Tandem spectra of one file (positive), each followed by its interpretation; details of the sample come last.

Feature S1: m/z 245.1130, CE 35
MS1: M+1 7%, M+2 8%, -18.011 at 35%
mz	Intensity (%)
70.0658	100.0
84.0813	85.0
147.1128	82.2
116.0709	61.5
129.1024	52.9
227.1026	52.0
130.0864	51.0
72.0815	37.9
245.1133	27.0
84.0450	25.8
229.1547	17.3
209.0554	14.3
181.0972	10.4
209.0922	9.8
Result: Likely formula C10H16N2O5 ([M+H]+, ion C10H17N2O5+). Class: Carboxylic acids and derivatives. It comes off at 8.3 min.
Peak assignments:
- 70.0658: C4H8N+
- 72.0815: C4H10N+
- 84.0450: C4H6NO+
- 84.0813: C5H10N+
- 116.0709: C5H10NO2+
- 129.1024: C6H13N2O+
- 130.0864: C6H12NO2+
- 147.1128: C6H15N2O2+ loss of C4H2O3
- 181.0972: C9H13N2O2+ loss of CH2O2 + H2O
- 209.0922: C10H13N2O3+ loss of 2 H2O
- 227.1026: C10H15N2O4+ loss of H2O
- 245.1133: precursor
Candidates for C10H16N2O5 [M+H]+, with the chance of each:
- Prolylglutamic acid, O=C(O)CCC(NC(=O)C1CCCN1)C(=O)O, p=0.06
- 6-amino-2-[[(Z)-3-carboxyprop-2-enoyl]amino]hexanoic acid, NCCCCC(NC(=O)C=CC(=O)O)C(=O)O, p=0.04
- none of these, p=0.90

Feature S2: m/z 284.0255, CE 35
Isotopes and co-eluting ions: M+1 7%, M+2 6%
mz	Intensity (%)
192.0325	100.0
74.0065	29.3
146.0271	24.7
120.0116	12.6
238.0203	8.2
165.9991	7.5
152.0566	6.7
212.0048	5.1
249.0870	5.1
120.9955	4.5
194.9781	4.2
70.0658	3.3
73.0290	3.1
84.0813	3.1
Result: Likely formula C8H13NO6S2 ([M+H]+, ion C8H14NO6S2+). Class: Carboxylic acids and derivatives. It comes off at 8.3 min.
Peak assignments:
- 74.0065: C2H4NS+
- 120.0116: C3H6NO2S+
- 120.9955: C3H5O3S+
- 146.0271: C5H8NO2S+
- 165.9991: C4H8NO2S2+
- 192.0325: C6H10NO4S+ loss of C2H4O2S
- 194.9781: C5H7O4S2+ loss of C3H7NO2
- 212.0048: C5H10NO4S2+ loss of C3H4O2
- 238.0203: C7H12NO4S2+ loss of CH2O2
Candidates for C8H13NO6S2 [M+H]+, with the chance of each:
- CC(O)C(=O)NC(CSSCC(=O)O)C(=O)O (in silico), p=0.12
- none of these, p=0.88

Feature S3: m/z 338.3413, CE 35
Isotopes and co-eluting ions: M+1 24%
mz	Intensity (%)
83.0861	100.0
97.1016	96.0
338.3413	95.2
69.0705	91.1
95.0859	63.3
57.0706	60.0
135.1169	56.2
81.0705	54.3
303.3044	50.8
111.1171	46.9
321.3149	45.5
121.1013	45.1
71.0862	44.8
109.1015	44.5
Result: The ion is C22H44NO+. Class: Fatty Acyls. It comes off at 8.4 min.
Peak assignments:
- 57.0706: C4H9+
- 69.0705: C5H9+
- 71.0862: C5H11+
- 81.0705: C6H9+
- 83.0861: C6H11+
- 95.0859: C7H11+
- 97.1016: C7H13+
- 109.1015: C8H13+
- 111.1171: C8H15+
- 121.1013: C9H13+
- 135.1169: C10H15+
- 303.3044: C22H39+ loss of H2O + NH3
- 321.3149: C22H41O+ loss of NH3
- 338.3413: precursor

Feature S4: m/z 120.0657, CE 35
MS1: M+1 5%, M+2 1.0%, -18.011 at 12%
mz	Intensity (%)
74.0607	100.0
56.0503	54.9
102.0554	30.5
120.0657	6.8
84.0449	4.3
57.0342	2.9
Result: The ion is C4H10NO3+. It comes off at 8.4 min.
Peak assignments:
- 56.0503: C3H6N+ loss of CH2O2 + H2O
- 74.0607: C3H8NO+ loss of CH2O2
- 84.0449: C4H6NO+ loss of 2 H2O
- 102.0554: C4H8NO2+ loss of H2O
- 120.0657: precursor

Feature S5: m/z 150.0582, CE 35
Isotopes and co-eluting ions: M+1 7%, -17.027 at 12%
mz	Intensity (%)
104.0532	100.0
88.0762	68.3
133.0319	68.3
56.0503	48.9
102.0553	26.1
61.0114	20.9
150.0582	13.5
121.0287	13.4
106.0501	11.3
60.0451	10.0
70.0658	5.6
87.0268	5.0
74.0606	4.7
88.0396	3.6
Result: Formula C5H11NO2S, ion [M+H]+. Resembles Methionine (CSCCC(N)C(=O)O) but not peak for peak; possibly an isomer. (Organic acids and derivatives > Carboxylic acids and derivatives). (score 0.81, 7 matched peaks). It comes off at 8.4 min.
Peak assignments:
- 56.0503: C3H6N+ loss of C2H6O2S
- 61.0114: C2H5S+ loss of C3H7NO2
- 74.0606: C3H8NO+ loss of C2H4OS
- 87.0268: C4H7S+ loss of CH5NO2
- 102.0553: C4H8NO2+ loss of CH4S
- 104.0532: C4H10NS+ loss of CH2O2
- 133.0319: C5H9O2S+ loss of NH3
- 150.0582: precursor

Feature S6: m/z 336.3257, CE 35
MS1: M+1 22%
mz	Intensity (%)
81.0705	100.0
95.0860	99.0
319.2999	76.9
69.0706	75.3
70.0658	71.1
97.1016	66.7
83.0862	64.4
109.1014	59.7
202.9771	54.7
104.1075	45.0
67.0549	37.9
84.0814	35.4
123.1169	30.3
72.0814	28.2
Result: Best ion formula, uncertain: C22H42NO+. It comes off at 8.4 min.
Peak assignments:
- 67.0549: C5H7+
- 69.0706: C5H9+
- 70.0658: C4H8N+
- 72.0814: C4H10N+
- 81.0705: C6H9+
- 83.0862: C6H11+
- 84.0814: C5H10N+
- 95.0860: C7H11+
- 97.1016: C7H13+
- 104.1075: C5H14NO+
- 109.1014: C8H13+
- 123.1169: C9H15+
- 319.2999: C22H39O+ loss of NH3

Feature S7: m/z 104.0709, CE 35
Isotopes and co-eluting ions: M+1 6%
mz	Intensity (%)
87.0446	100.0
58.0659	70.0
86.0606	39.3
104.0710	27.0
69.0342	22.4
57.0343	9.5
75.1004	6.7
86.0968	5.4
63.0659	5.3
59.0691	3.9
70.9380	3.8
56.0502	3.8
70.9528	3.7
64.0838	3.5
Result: Likely formula C4H9NO2 ([M+H]+, ion C4H10NO2+). It comes off at 8.4 min.
Peak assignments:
- 57.0343: C3H5O+ loss of CH5NO
- 58.0659: C3H8N+ loss of CH2O2
- 69.0342: C4H5O+ loss of H2O + NH3
- 86.0606: C4H8NO+ loss of H2O
- 87.0446: C4H7O2+ loss of NH3
- 104.0710: precursor
Candidates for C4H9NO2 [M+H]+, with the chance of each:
- gamma-Aminobutyric acid, NCCCC(=O)O, p=0.20
- none of these, p=0.80

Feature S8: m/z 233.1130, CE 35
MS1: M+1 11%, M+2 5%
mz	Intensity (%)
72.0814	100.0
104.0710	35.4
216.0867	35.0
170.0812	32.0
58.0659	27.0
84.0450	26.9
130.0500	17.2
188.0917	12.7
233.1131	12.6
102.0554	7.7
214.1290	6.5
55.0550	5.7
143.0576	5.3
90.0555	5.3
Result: The ion is C9H17N2O5+. Class: Carboxylic acids and derivatives. It comes off at 8.4 min.
Peak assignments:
- 55.0550: C4H7+
- 58.0659: C3H8N+
- 72.0814: C4H10N+
- 84.0450: C4H6NO+
- 90.0555: C3H8NO2+
- 102.0554: C4H8NO2+
- 104.0710: C4H10NO2+
- 130.0500: C5H8NO3+
- 170.0812: C8H12NO3+ loss of CH5NO2
- 188.0917: C8H14NO4+ loss of CH3NO
- 216.0867: C9H14NO5+ loss of NH3
- 233.1131: precursor

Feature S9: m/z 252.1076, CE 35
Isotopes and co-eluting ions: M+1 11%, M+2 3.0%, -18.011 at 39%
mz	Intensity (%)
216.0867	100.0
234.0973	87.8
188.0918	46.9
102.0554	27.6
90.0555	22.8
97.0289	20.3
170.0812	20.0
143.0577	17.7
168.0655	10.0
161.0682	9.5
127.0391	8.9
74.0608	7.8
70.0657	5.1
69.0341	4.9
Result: Likely formula C9H17NO7 ([M+H]+, ion C9H18NO7+). Class: Carboxylic acids and derivatives. It comes off at 8.4 min.
Peak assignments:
- 69.0341: C4H5O+
- 70.0657: C4H8N+
- 74.0608: C3H8NO+
- 90.0555: C3H8NO2+
- 97.0289: C5H5O2+
- 102.0554: C4H8NO2+
- 127.0391: C6H7O3+
- 168.0655: C8H10NO3+ loss of CH8O4
- 170.0812: C8H12NO3+ loss of CH6O4
- 188.0918: C8H14NO4+ loss of CH2O2 + H2O
- 216.0867: C9H14NO5+ loss of 2 H2O
- 234.0973: C9H16NO6+ loss of H2O
Candidates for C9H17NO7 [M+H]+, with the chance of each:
- N-(1-Deoxy-1-fructosyl)alanine, CC(NCC1(O)OC(CO)C(O)C1O)C(=O)O, p=0.17
- N-(1-deoxy-fructopyranos-1-yl)-alanine betaine, CC(NCC1(O)OCC(O)C(O)C1O)C(=O)O, p=0.11
- CC(NCC(=O)C(O)C(O)C(O)CO)C(=O)O, p=0.06
- CC(NC(C=O)C(O)C(O)C(O)CO)C(=O)O, p=0.04
- CC(NC1(CO)OCC(O)C(O)C1O)C(=O)O, p=0.04
- none of these, p=0.58

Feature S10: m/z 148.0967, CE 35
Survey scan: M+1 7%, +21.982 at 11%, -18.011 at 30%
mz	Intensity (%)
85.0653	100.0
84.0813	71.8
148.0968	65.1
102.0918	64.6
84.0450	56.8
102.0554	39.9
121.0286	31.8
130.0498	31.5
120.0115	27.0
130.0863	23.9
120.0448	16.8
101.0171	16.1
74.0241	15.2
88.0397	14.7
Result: The ion is C6H14NO3+. Class: Carboxylic acids and derivatives. It comes off at 8.4 min.
Peak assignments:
- 74.0241: C2H4NO2+ loss of C4H10O
- 84.0450: C4H6NO+ loss of C2H8O2
- 84.0813: C5H10N+ loss of CH2O2 + H2O
- 85.0653: C5H9O+ loss of CH5NO2
- 88.0397: C3H6NO2+ loss of C3H8O
- 102.0554: C4H8NO2+ loss of C2H6O
- 102.0918: C5H12NO+ loss of CH2O2
- 130.0863: C6H12NO2+ loss of H2O
- 148.0968: precursor

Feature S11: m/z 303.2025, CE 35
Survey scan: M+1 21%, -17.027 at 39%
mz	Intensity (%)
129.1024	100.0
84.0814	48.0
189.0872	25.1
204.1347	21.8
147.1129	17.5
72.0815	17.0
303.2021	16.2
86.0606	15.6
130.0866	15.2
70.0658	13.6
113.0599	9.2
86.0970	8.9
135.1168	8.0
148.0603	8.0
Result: Likely formula C13H26N4O4 ([M+H]+, ion C13H27N4O4+). It comes off at 8.4 min.
Peak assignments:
- 70.0658: C4H8N+
- 72.0815: C4H10N+
- 84.0814: C5H10N+
- 86.0606: C4H8NO+
- 86.0970: C5H12N+
- 113.0599: C6H9O2+
- 129.1024: C6H13N2O+
- 130.0866: C6H12NO2+
- 135.1168: C10H15+
- 147.1129: C6H15N2O2+
- 148.0603: C5H10NO4+
- 189.0872: C7H13N2O4+
- 204.1347: C8H18N3O3+ loss of C5H9NO
- 303.2021: precursor

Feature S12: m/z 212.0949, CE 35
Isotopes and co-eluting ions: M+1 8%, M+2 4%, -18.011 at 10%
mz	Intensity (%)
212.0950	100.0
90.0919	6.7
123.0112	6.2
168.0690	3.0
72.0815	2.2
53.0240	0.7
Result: The ion is C7H18NO4S+. Class: Organic sulfonic acids and derivatives. It comes off at 8.4 min.
Peak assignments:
- 72.0815: C4H10N+
- 90.0919: C4H12NO+
- 123.0112: C3H7O3S+ loss of C4H11NO
- 168.0690: C5H14NO3S+ loss of C2H4O
- 212.0950: precursor

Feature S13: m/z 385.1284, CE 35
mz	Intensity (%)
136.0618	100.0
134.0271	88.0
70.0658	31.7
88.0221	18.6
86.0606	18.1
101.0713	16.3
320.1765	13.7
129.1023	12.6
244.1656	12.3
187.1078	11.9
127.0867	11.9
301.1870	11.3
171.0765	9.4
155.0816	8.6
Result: S-adenosylhomocysteine, Nc1ncnc2c1ncn2C1OC(CSCCC(N)C(=O)O)C(O)C1O or a close isomer (C14H20N6O5S, [M+H]+). Class: 5'-deoxyribonucleosides. It comes off at 8.4 min.
Peak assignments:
- 70.0658: C4H8N+
- 86.0606: C4H8NO+
- 88.0221: C3H6NS+
- 101.0713: C4H9N2O+
- 127.0867: C6H11N2O+
- 129.1023: C6H13N2O+
- 134.0271: C4H8NO2S+
- 136.0618: C5H6N5+
- 155.0816: C7H11N2O2+
- 171.0765: C7H11N2O3+
- 187.1078: C8H15N2O3+
Candidates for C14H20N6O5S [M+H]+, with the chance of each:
- S-adenosylhomocysteine, Nc1ncnc2c1ncn2C1OC(CSCCC(N)C(=O)O)C(O)C1O, p=0.28
- none of these, p=0.72

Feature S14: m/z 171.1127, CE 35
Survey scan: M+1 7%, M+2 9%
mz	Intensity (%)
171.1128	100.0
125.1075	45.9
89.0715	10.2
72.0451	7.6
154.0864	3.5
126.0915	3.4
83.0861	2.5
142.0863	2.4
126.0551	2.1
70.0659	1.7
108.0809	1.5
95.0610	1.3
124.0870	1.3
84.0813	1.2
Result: The ion is C8H15N2O2+. It comes off at 8.4 min.
Peak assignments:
- 72.0451: C3H6NO+ loss of C5H9NO
- 83.0861: C6H11+ loss of C2H4N2O2
- 89.0715: C3H9N2O+ loss of C5H6O
- 125.1075: C7H13N2+ loss of CH2O2
- 126.0551: C6H8NO2+ loss of C2H7N
- 126.0915: C7H12NO+ loss of CH3NO
- 142.0863: C7H12NO2+ loss of CH3N
- 154.0864: C8H12NO2+ loss of NH3
- 171.1128: precursor

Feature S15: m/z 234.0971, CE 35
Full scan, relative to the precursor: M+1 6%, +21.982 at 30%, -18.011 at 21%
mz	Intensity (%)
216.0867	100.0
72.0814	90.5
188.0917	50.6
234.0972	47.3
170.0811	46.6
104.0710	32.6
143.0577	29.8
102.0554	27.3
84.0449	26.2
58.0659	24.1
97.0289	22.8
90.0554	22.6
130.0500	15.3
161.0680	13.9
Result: The ion is C9H16NO6+. Class: Carboxylic acids and derivatives. It comes off at 8.4 min.
Peak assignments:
- 58.0659: C3H8N+
- 72.0814: C4H10N+
- 84.0449: C4H6NO+
- 90.0554: C3H8NO2+
- 97.0289: C5H5O2+
- 102.0554: C4H8NO2+
- 104.0710: C4H10NO2+
- 130.0500: C5H8NO3+
- 170.0811: C8H12NO3+ loss of CH2O2 + H2O
- 188.0917: C8H14NO4+ loss of CH2O2
- 216.0867: C9H14NO5+ loss of H2O
- 234.0972: precursor

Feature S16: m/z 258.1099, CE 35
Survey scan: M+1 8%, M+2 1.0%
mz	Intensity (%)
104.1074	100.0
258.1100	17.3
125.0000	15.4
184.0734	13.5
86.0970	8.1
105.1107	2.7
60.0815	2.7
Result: [M]+ of Glycero-3-phosphocholine (C8H21NO6P); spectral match. C[N+](C)(C)CCOP(=O)(O)OCC(O)CO. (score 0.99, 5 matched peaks). It comes off at 8.4 min.
Peak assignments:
- 60.0815: C3H10N+
- 86.0970: C5H12N+
- 104.1074: C5H14NO+
- 125.0000: C2H6O4P+
- 184.0734: C5H15NO4P+ loss of C3H6O2
- 258.1100: precursor

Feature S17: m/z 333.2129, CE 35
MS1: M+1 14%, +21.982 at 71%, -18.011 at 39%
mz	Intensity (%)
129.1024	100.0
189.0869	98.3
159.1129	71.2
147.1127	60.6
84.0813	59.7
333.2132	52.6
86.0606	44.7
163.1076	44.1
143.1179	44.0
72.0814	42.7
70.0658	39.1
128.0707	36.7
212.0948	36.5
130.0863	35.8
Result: Likely formula C14H28N4O5 ([M+H]+, ion C14H29N4O5+). Class: Polypeptides. It comes off at 8.4 min.
Peak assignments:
- 70.0658: C4H8N+
- 72.0814: C4H10N+
- 84.0813: C5H10N+
- 86.0606: C4H8NO+
- 128.0707: C6H10NO2+
- 129.1024: C6H13N2O+
- 130.0863: C6H12NO2+
- 143.1179: C7H15N2O+
- 147.1127: C6H15N2O2+
- 159.1129: C7H15N2O2+
- 163.1076: C6H15N2O3+
- 189.0869: C7H13N2O4+
- 333.2132: precursor

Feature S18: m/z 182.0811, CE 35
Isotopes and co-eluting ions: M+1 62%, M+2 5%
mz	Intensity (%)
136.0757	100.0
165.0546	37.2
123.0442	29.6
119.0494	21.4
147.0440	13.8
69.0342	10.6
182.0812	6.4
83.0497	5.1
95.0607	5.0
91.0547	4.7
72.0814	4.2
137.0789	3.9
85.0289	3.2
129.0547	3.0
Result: Level 2: Tyrosine | C9H11NO3 | [M+H]+ | NC(Cc1ccc(O)cc1)C(=O)O No standard was run, so an isomer is possible. Class: Organic acids and derivatives / Carboxylic acids and derivatives. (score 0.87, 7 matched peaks). It comes off at 8.4 min.
Peak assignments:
- 91.0547: C7H7+ loss of C2H5NO3
- 119.0494: C8H7O+ loss of CH5NO2
- 123.0442: C7H7O2+ loss of C2H5NO
- 136.0757: C8H10NO+ loss of CH2O2
- 147.0440: C9H7O2+ loss of H2O + NH3
- 165.0546: C9H9O3+ loss of NH3
- 182.0812: precursor

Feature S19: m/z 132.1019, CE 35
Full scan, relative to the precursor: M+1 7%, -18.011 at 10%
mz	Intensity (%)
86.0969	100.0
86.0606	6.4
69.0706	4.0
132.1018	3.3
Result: Likely formula C6H13NO2 ([M+H]+, ion C6H14NO2+). Class: Carboxylic acids and derivatives. It comes off at 8.4 min.
Peak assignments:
- 69.0706: C5H9+ loss of CH5NO2
- 86.0606: C4H8NO+ loss of C2H6O
- 86.0969: C5H12N+ loss of CH2O2
- 132.1018: precursor
Candidates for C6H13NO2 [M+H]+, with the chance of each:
- Leucine, CC(C)CC(N)C(=O)O, p=0.30
- Isoleucine, CCC(C)C(N)C(=O)O, p=0.06
- none of these, p=0.64

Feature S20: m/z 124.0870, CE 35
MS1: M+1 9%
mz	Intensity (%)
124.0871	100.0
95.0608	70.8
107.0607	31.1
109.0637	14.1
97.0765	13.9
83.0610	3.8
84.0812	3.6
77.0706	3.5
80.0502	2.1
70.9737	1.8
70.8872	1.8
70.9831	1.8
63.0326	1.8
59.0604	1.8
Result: The ion is C6H10N3+. May be an in-source fragment. It comes off at 8.4 min.
Peak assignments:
- 83.0610: C4H7N2+ loss of C2H3N
- 84.0812: C5H10N+ loss of CN2
- 95.0608: C5H7N2+ loss of CH3N
- 97.0765: C5H9N2+ loss of HCN
- 107.0607: C6H7N2+ loss of NH3
- 109.0637: C5H7N3+•
- 124.0871: precursor

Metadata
Organism: Bacteroides fragilis
Acquired on: Thermo Q-Exactive HF
Study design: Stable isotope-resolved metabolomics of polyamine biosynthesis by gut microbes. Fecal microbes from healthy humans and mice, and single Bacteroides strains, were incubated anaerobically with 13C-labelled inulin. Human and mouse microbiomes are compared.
Method: HILIC-HRMS
Strain: ATCC 25285
Time: 24 h
Material: microbial cells
Treatment: 13C-labelled inulin tracer
Study: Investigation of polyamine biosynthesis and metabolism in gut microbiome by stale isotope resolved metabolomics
